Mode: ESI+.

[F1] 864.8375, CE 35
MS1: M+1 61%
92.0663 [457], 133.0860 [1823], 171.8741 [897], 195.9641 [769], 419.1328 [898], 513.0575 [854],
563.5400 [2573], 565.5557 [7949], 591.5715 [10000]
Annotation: Tentative composition C55H110NO5+. Retention time: 14.1 min.
Assigned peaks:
591.5715 C39H75O3+
565.5557 C37H73O3+
563.5400 C37H71O3+

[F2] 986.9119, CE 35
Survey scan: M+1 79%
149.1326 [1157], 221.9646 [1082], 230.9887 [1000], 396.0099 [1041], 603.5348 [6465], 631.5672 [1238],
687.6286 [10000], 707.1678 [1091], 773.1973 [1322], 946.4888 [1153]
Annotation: Level 3: TG 60:3 | C63H116O6 | [M+NH4]+. Only the total of carbons and double bonds is known. Retention time: 14.2 min.
Assigned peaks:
687.6286 C45H83O4+
631.5672 C41H75O4+
603.5348 C39H71O4+
149.1326 C11H17+

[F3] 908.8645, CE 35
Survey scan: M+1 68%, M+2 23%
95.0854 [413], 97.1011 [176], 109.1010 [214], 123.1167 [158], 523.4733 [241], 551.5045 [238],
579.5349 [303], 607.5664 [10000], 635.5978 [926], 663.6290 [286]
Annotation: [M+NH4]+ of TG 54:0, C57H110O6 (rule-based lipid annotation). Sum composition; the individual chains are not resolved. Retention time: 14.3 min.
Assigned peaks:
635.5978 C41H79O4+
607.5664 C39H75O4+
95.0854 C7H11+

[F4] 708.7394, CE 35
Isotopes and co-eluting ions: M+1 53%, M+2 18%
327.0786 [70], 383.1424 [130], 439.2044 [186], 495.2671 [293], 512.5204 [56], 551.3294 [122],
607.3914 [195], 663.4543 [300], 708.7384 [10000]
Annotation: No annotation. Retention time: 14.6 min.

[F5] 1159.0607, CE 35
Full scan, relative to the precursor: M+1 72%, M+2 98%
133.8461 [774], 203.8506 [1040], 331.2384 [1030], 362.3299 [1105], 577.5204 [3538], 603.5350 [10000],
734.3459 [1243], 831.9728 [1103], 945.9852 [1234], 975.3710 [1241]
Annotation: No confident match or formula. Retention time: 14.6 min.

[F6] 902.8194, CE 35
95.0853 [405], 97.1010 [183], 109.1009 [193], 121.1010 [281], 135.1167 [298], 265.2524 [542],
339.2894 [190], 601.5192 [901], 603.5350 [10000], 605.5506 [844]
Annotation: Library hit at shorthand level: TG 54:3 | C57H104O6 | [M+NH4]+. Only the total of carbons and double bonds is known. Retention time: 14.6 min.
Assigned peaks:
605.5506 C39H73O4+
603.5350 C39H71O4+
601.5192 C39H69O4+
339.2894 C21H39O3+
265.2524 C18H33O+
135.1167 C10H15+
121.1010 C9H13+
109.1009 C8H13+
97.1010 C7H13+
95.0853 C7H11+

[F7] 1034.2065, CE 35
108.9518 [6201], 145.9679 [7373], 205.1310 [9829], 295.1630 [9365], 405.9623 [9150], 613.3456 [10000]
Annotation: No confident match or formula. Retention time: 14.7 min.

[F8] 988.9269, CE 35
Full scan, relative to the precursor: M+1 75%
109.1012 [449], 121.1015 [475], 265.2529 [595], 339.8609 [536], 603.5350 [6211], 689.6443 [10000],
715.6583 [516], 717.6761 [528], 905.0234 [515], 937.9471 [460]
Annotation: [M+NH4]+ of TG 60:2, C63H118O6 (rule-based lipid annotation). Sum composition; the individual chains are not resolved. Retention time: 14.7 min.
Assigned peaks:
717.6761 C47H89O4+
715.6583 C47H87O4+
689.6443 C45H85O4+
603.5350 C39H71O4+
265.2529 C18H33O+
121.1015 C9H13+
109.1012 C8H13+

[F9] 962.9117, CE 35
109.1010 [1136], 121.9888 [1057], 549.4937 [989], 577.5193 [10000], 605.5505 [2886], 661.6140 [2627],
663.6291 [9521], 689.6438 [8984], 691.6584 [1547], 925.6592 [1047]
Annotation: Level 3: TG 58:1 | C61H116O6 | [M+NH4]+. Only the total of carbons and double bonds is known. Retention time: 14.8 min.
Assigned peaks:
691.6584 C45H87O4+
689.6438 C45H85O4+
663.6291 C43H83O4+
661.6140 C43H81O4+
605.5505 C39H73O4+
577.5193 C37H69O4+
109.1010 C8H13+

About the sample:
Sample origin: Homo sapiens
Mass spectrometer: Obitrap ID-X Tribrid
Study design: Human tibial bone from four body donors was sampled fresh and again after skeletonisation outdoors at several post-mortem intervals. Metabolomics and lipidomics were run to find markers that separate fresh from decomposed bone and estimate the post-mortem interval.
Sample metadata: decomposition stage: Skeletonised; clinical group: deceased body donor; material: tibial bone; time: 834 days post-mortem; method: reversed-phase C18, positive ESI, lipidomics
Dataset: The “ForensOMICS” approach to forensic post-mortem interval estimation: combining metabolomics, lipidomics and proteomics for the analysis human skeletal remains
